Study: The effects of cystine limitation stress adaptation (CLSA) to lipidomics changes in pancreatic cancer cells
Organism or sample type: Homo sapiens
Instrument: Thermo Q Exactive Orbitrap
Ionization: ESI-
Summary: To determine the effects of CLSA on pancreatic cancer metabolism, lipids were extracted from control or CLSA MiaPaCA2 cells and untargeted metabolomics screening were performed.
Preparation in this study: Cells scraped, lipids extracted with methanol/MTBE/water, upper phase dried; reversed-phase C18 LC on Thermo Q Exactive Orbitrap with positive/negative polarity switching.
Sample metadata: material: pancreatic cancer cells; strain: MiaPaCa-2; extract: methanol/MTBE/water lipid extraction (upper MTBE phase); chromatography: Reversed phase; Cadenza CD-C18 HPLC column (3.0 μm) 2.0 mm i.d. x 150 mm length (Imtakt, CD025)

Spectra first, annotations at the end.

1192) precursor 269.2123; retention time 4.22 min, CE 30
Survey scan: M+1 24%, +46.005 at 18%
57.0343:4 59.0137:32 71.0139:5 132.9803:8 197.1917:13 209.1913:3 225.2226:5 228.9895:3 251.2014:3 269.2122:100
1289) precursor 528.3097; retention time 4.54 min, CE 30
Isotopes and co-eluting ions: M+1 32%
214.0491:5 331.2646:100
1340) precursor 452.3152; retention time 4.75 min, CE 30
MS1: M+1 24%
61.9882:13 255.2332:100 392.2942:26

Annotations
1192 (269.2123): Ion formula C16H29O3-; adduct and structure open. Confidence 1.00.
Peaks: 57.0343 = C3H5O-; 59.0137 = C2H3O2-; 71.0139 = C3H3O2- loss of C13H26O; 197.1917 = C13H25O- loss of C3H4O2; 209.1913 = C14H25O- loss of C2H4O2; 225.2226 = C15H29O- loss of CO2; 251.2014 = C16H27O2- loss of H2O; 269.2122 = precursor
1289 (528.3097): [M-H]- of LPE 22:4, C27H48NO7P (rule-based lipid annotation).
Peaks: 214.0491 = C5H13NO6P-; 331.2646 = C22H35O2- loss of C5H12NO5P
1340 (452.3152): Level 4: C22H47NO6P-.
Peaks: 255.2332 = C16H31O2- loss of C6H16NO4P; 392.2942 = C20H43NO4P- loss of C2H4O2
